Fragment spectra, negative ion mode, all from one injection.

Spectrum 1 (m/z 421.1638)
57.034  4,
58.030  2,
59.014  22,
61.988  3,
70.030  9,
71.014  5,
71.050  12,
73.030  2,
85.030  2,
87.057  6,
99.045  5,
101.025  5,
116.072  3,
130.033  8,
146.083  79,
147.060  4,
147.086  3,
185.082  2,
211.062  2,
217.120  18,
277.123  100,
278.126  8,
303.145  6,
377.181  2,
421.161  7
Ion C17H29N2O8S-, likely [M-H]- of C17H30N2O8S; structure open. CE 27.5.
Structure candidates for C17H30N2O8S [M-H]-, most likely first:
- COC(=O)CC(SCCNC(=O)CCNC(=O)C(O)C(C)(C)CO)C(=O)OC (0.08)
- CC(C)(CO)C(O)C(=O)NCCC(=O)NCCSC(=O)CC(O)CCC(=O)O (0.04)
- none of these (0.88)
Peak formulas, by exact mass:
- 59.014: C2H3O2-
- 70.030: C3H4NO-
- 71.014: C3H3O2-
- 71.050: C4H7O-
- 87.057: C3H7N2O-
- 99.045: C5H7O2-
- 101.025: C4H5O3-
- 130.033: C5H8NOS-
- 146.083: C6H12NO3-
- 217.120: C9H17N2O4-
- 277.123: C11H21N2O4S- (C6H8O4 lost)
- 303.145: C14H23O7- (C3H6N2OS lost)
- 421.161: C17H29N2O8S- precursor

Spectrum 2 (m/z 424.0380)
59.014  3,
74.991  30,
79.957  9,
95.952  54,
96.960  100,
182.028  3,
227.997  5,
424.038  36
Ion C14H18NO10S2-, likely [M-H]- of C14H19NO10S2; structure open. Likely class: Organooxygen compounds. CE 27.5.
Structure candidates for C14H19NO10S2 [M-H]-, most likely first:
- p-Hydroxybenzyl glucosinolate, O=S(=O)(O)ON=C(Cc1ccc(O)cc1)SC1OC(CO)C(O)C(O)C1O (0.22)
- O=S(=O)(O)ON=C(Cc1cccc(O)c1)SC1OC(CO)C(O)C(O)C1O (0.08)
- 2-Hydroxybenzyl glucosinolate, O=S(=O)(O)ON=C(Cc1ccccc1O)SC1OC(CO)C(O)C(O)C1O (0.05)
- none of these (0.65)
Peak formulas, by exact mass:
- 74.991: C2H3OS-
- 96.960: HO4S-
- 227.997: C8H6NO5S- (C6H12O5S lost)
- 424.038: C14H18NO10S2- precursor

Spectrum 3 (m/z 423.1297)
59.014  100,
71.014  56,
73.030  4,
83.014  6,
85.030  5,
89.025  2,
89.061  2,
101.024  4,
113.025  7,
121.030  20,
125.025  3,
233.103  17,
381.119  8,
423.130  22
Ion C20H23O10-, likely [M-H]- of C20H24O10; structure open. CE 27.5.
Peak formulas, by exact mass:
- 59.014: C2H3O2-
- 71.014: C3H3O2-
- 83.014: C4H3O2-
- 85.030: C4H5O2-
- 101.024: C4H5O3-
- 113.025: C5H5O3-
- 121.030: C7H5O2-
- 233.103: C10H17O6- (C10H6O4 lost)
- 381.119: C18H21O9- (C2H2O lost)
- 423.130: C20H23O10- precursor

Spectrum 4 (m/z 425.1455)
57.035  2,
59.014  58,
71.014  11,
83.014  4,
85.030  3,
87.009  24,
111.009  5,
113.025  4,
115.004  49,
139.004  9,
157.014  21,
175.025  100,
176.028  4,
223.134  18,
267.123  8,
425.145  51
Ion C20H25O10-, likely [M-H]- of C20H26O10; structure open. CE 27.5.
Peak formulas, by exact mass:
- 59.014: C2H3O2-
- 71.014: C3H3O2-
- 83.014: C4H3O2-
- 87.009: C3H3O3-
- 111.009: C5H3O3-
- 113.025: C5H5O3-
- 115.004: C4H3O4-
- 157.014: C6H5O5-
- 175.025: C6H7O6-
- 223.134: C13H19O3-
- 267.123: C14H19O5- (C6H6O5 lost)
- 425.145: C20H25O10- precursor

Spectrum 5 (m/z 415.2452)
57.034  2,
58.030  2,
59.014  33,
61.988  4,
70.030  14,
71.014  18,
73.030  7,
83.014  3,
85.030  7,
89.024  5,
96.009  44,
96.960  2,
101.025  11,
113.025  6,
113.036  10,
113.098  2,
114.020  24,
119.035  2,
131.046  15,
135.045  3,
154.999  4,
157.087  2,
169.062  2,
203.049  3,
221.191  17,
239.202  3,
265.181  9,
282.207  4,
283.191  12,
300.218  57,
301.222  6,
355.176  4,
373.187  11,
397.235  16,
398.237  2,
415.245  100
Ion C20H35N2O7-, likely [M-H]- of C20H36N2O7; structure open. CE 27.5.
Structure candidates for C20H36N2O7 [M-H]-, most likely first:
- NC(=O)CC(NC(=O)CCCCCCCC(O)CCCCCCC(=O)O)C(=O)O (in silico) (0.10)
- NC(=O)CC(NC(=O)CCCCCCC(O)CCCCCCCC(=O)O)C(=O)O (in silico) (0.05)
- none of these (0.85)
Peak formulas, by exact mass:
- 57.034: C3H5O-
- 59.014: C2H3O2-
- 70.030: C3H4NO-
- 71.014: C3H3O2-
- 73.030: C3H5O2-
- 83.014: C4H3O2-
- 85.030: C4H5O2-
- 89.024: C3H5O3-
- 96.009: C4H2NO2-
- 101.025: C4H5O3-
- 113.025: C5H5O3-
- 113.036: C4H5N2O2-
- 113.098: C7H13O-
- 114.020: C4H4NO3-
- 131.046: C4H7N2O3-
- 135.045: C8H7O2-
- 221.191: C15H25O- (C5H10N2O6 lost)
- 239.202: C15H27O2- (C5H8N2O5 lost)
- 265.181: C16H25O3- (C4H10N2O4 lost)
- 282.207: C16H28NO3- (C4H7NO4 lost)
- 283.191: C16H27O4- (C4H8N2O3 lost)
- 300.218: C16H30NO4- (C4H5NO3 lost)
- 355.176: C18H27O7- (C2H8N2 lost)
- 397.235: C20H33N2O6- (H2O lost)
- 415.245: C20H35N2O7- precursor

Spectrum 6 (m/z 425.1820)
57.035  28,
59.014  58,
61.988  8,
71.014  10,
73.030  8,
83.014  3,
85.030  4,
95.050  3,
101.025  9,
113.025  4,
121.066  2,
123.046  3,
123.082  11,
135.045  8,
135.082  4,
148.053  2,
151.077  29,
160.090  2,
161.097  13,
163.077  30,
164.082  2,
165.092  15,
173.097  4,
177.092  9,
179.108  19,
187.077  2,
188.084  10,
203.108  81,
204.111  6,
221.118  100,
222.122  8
Ion C21H29O9-, likely [M-H]- of C21H30O9; structure open. CE 27.5.
Peak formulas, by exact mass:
- 57.035: C3H5O-
- 59.014: C2H3O2-
- 71.014: C3H3O2-
- 73.030: C3H5O2-
- 101.025: C4H5O3-
- 123.082: C8H11O-
- 135.045: C8H7O2-
- 135.082: C9H11O-
- 151.077: C9H11O2-
- 161.097: C11H13O-
- 163.077: C10H11O2-
- 165.092: C10H13O2-
- 173.097: C12H13O-
- 177.092: C11H13O2-
- 179.108: C11H15O2-
- 203.108: C13H15O2-
- 221.118: C13H17O3-

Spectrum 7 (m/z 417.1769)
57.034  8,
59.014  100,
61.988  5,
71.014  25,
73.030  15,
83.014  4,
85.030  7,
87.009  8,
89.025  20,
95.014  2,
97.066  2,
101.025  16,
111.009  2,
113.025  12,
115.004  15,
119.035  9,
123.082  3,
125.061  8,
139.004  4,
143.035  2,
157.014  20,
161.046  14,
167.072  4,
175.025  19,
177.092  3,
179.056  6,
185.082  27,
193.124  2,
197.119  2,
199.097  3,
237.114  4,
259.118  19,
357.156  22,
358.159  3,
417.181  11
Composition C19H29O10-; not identified further. CE 27.5.
Peak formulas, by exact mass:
- 57.034: C3H5O-
- 59.014: C2H3O2-
- 71.014: C3H3O2-
- 73.030: C3H5O2-
- 85.030: C4H5O2-
- 87.009: C3H3O3-
- 89.025: C3H5O3-
- 101.025: C4H5O3-
- 113.025: C5H5O3-
- 115.004: C4H3O4-
- 119.035: C4H7O4-
- 125.061: C7H9O2-
- 157.014: C6H5O5-
- 161.046: C6H9O5-
- 167.072: C9H11O3-
- 175.025: C6H7O6-
- 179.056: C6H11O6-
- 185.082: C9H13O4-
- 259.118: C12H19O6- (C7H10O4 lost)
- 357.156: C17H25O8- (C2H4O2 lost)
- 417.181: C19H29O10- precursor

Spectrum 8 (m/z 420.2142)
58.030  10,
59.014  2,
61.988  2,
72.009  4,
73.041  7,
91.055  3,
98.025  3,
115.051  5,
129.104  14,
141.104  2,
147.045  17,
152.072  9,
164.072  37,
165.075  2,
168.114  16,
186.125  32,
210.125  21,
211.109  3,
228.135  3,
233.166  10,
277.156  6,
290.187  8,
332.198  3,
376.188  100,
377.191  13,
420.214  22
Ion C21H30N3O6-, likely [M-H]- of C21H31N3O6; structure open. CE 27.5.
Structure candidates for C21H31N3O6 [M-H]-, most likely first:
- CC(=O)NC(C(=O)NC(CC(C)C)C(=O)NC(Cc1ccccc1)C(=O)O)C(C)O (in silico) (0.11)
- CCC(C)C(NC(=O)C(NC(C)=O)C(C)O)C(=O)NC(Cc1ccccc1)C(=O)O (in silico) (0.05)
- none of these (0.84)
Peak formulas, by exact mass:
- 58.030: C2H4NO-
- 72.009: C2H2NO2-
- 73.041: C2H5N2O-
- 115.051: C4H7N2O2-
- 129.104: C6H13N2O-
- 147.045: C9H7O2-
- 152.072: C8H10NO2-
- 164.072: C9H10NO2-
- 168.114: C8H14N3O-
- 186.125: C8H16N3O2-
- 210.125: C10H16N3O2-
- 233.166: C14H21N2O- (C7H9NO5 lost)
- 277.156: C15H21N2O3- (C6H9NO3 lost)
- 290.187: C16H24N3O2- (C5H6O4 lost)
- 376.188: C19H26N3O5- (C2H4O lost)
- 420.214: C21H30N3O6- precursor

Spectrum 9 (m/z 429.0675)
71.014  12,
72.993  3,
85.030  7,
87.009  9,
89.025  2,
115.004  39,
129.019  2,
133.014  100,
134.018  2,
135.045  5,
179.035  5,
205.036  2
Tentative composition C17H17O13-. CE 27.5.
Peak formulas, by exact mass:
- 71.014: C3H3O2-
- 85.030: C4H5O2-
- 87.009: C3H3O3-
- 115.004: C4H3O4-
- 133.014: C4H5O5-
- 135.045: C8H7O2-
- 179.035: C9H7O4-

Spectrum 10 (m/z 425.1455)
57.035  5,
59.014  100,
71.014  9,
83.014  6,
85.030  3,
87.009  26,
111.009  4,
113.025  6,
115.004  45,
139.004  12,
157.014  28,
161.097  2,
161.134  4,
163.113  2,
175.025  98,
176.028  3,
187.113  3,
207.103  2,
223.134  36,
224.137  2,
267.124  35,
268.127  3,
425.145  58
Composition C20H25O10-; not identified further. CE 27.5.
Peak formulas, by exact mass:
- 57.035: C3H5O-
- 59.014: C2H3O2-
- 71.014: C3H3O2-
- 83.014: C4H3O2-
- 87.009: C3H3O3-
- 113.025: C5H5O3-
- 115.004: C4H3O4-
- 157.014: C6H5O5-
- 175.025: C6H7O6-
- 223.134: C13H19O3-
- 267.124: C14H19O5- (C6H6O5 lost)
- 425.145: C20H25O10- precursor

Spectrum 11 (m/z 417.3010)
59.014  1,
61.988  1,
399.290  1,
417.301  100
Composition C26H41O4-; not identified further. CE 27.5.
Peak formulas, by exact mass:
- 59.014: C2H3O2-
- 399.290: C26H39O3- (H2O lost)
- 417.301: C26H41O4- precursor

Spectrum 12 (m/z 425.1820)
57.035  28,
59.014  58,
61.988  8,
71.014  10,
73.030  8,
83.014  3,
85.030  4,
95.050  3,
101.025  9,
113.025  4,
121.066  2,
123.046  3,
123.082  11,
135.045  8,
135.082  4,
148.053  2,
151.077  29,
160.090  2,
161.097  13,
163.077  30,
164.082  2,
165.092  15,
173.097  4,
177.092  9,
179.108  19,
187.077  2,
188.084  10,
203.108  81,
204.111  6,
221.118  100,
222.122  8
Ion C21H29O9-, likely [M-H]- of C21H30O9; structure open. CE 27.5.
Peak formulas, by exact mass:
- 57.035: C3H5O-
- 59.014: C2H3O2-
- 71.014: C3H3O2-
- 73.030: C3H5O2-
- 101.025: C4H5O3-
- 123.082: C8H11O-
- 135.045: C8H7O2-
- 135.082: C9H11O-
- 151.077: C9H11O2-
- 161.097: C11H13O-
- 163.077: C10H11O2-
- 165.092: C10H13O2-
- 173.097: C12H13O-
- 177.092: C11H13O2-
- 179.108: C11H15O2-
- 203.108: C13H15O2-
- 221.118: C13H17O3-

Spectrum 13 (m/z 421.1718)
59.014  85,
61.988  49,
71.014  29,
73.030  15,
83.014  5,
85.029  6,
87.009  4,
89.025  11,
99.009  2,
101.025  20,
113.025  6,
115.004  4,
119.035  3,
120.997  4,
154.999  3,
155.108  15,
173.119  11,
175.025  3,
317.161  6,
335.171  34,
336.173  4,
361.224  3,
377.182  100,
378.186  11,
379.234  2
Composition C18H29O11-; not identified further. CE 27.5.
Peak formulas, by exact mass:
- 59.014: C2H3O2-
- 71.014: C3H3O2-
- 73.030: C3H5O2-
- 83.014: C4H3O2-
- 85.029: C4H5O2-
- 87.009: C3H3O3-
- 89.025: C3H5O3-
- 101.025: C4H5O3-
- 113.025: C5H5O3-
- 155.108: C9H15O2-
- 173.119: C9H17O3-
- 317.161: C15H25O7- (C3H4O4 lost)
- 335.171: C15H27O8- (C3H2O3 lost)
- 377.182: C17H29O9- (CO2 lost)

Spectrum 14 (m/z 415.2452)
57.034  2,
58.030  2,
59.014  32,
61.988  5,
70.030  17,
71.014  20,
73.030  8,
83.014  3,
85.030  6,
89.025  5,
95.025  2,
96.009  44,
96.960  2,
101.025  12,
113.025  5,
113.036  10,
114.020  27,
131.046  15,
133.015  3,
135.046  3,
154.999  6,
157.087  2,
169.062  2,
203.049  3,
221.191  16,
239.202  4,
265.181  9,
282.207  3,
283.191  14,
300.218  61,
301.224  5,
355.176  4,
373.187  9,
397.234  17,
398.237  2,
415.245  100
Ion C20H35N2O7-, likely [M-H]- of C20H36N2O7; structure open. CE 27.5.
Structure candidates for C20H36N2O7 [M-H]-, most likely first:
- NC(=O)CC(NC(=O)CCCCCCCC(O)CCCCCCC(=O)O)C(=O)O (in silico) (0.10)
- NC(=O)CC(NC(=O)CCCCCCC(O)CCCCCCCC(=O)O)C(=O)O (in silico) (0.05)
- none of these (0.85)
Peak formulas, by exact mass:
- 59.014: C2H3O2-
- 70.030: C3H4NO-
- 71.014: C3H3O2-
- 73.030: C3H5O2-
- 83.014: C4H3O2-
- 85.030: C4H5O2-
- 89.025: C3H5O3-
- 96.009: C4H2NO2-
- 101.025: C4H5O3-
- 113.025: C5H5O3-
- 113.036: C4H5N2O2-
- 114.020: C4H4NO3-
- 131.046: C4H7N2O3-
- 133.015: C4H5O5-
- 135.046: C8H7O2-
- 221.191: C15H25O- (C5H10N2O6 lost)
- 239.202: C15H27O2- (C5H8N2O5 lost)
- 265.181: C16H25O3- (C4H10N2O4 lost)
- 282.207: C16H28NO3- (C4H7NO4 lost)
- 283.191: C16H27O4- (C4H8N2O3 lost)
- 300.218: C16H30NO4- (C4H5NO3 lost)
- 355.176: C18H27O7- (C2H8N2 lost)
- 397.234: C20H33N2O6- (H2O lost)
- 415.245: C20H35N2O7- precursor

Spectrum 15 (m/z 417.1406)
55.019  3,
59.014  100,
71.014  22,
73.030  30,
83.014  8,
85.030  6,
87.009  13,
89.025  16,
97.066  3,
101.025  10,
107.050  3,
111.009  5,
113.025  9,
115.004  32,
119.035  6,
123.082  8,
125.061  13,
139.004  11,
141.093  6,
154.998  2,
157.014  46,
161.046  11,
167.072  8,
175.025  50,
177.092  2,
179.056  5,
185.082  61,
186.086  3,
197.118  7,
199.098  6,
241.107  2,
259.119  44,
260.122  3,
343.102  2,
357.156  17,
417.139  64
Tentative composition C18H25O11-. CE 27.5.
Peak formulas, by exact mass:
- 59.014: C2H3O2-
- 71.014: C3H3O2-
- 73.030: C3H5O2-
- 83.014: C4H3O2-
- 85.030: C4H5O2-
- 87.009: C3H3O3-
- 89.025: C3H5O3-
- 101.025: C4H5O3-
- 111.009: C5H3O3-
- 113.025: C5H5O3-
- 115.004: C4H3O4-
- 119.035: C4H7O4-
- 123.082: C8H11O-
- 125.061: C7H9O2-
- 141.093: C8H13O2-
- 157.014: C6H5O5-
- 161.046: C6H9O5-
- 167.072: C9H11O3-
- 175.025: C6H7O6-
- 179.056: C6H11O6-
- 185.082: C9H13O4-
- 197.118: C11H17O3-
- 199.098: C10H15O4-
- 259.119: C12H19O6- (C6H6O5 lost)
- 417.139: C18H25O11- precursor

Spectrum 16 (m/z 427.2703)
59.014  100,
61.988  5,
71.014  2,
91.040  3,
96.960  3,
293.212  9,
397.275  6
Composition C23H39O7-; not identified further. CE 27.5.
Peak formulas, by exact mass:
- 59.014: C2H3O2-
- 293.212: C18H29O3- (C5H10O4 lost)

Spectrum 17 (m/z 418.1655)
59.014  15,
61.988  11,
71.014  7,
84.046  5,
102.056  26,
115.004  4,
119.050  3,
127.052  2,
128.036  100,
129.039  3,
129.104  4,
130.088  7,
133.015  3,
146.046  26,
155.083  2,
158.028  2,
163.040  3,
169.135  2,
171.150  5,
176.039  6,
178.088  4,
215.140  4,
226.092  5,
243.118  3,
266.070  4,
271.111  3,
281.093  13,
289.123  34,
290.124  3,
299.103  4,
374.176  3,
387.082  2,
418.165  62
Composition C17H28N3O7S-; not identified further. Likely class: Polypeptides. CE 27.5.
Peak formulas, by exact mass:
- 59.014: C2H3O2-
- 71.014: C3H3O2-
- 84.046: C4H6NO-
- 102.056: C4H8NO2-
- 128.036: C5H6NO3-
- 130.088: C6H12NO2-
- 146.046: C5H8NO4-
- 171.150: C9H19N2O-
- 176.039: C6H10NO3S-
- 178.088: C10H12NO2-
- 215.140: C10H19N2O3-
- 226.092: C11H16NO2S- (C6H12N2O5 lost)
- 266.070: C9H16NO6S- (C8H12N2O lost)
- 281.093: C16H13N2O3- (CH15NO4S lost)
- 289.123: C12H21N2O4S- (C5H7NO3 lost)
- 299.103: C16H15N2O4- (CH13NO3S lost)
- 418.165: C17H28N3O7S- precursor

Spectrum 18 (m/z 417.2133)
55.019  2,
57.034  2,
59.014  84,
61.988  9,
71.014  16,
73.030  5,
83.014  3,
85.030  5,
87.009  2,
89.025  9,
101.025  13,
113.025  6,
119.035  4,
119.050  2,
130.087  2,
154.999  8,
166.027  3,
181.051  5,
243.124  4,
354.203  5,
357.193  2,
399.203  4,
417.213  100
Composition C20H33O9-; not identified further. CE 27.5.
Peak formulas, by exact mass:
- 59.014: C2H3O2-
- 71.014: C3H3O2-
- 73.030: C3H5O2-
- 85.030: C4H5O2-
- 89.025: C3H5O3-
- 101.025: C4H5O3-
- 113.025: C5H5O3-
- 119.035: C4H7O4-
- 181.051: C9H9O4-
- 243.124: C12H19O5- (C8H14O4 lost)
- 399.203: C20H31O8- (H2O lost)
- 417.213: C20H33O9- precursor

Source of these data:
Species named by the depositors: Carica papaya
MS platform: Q Exactive
Title: Reference metabolome of Carica papaya, several tissues, redundant spectra removed
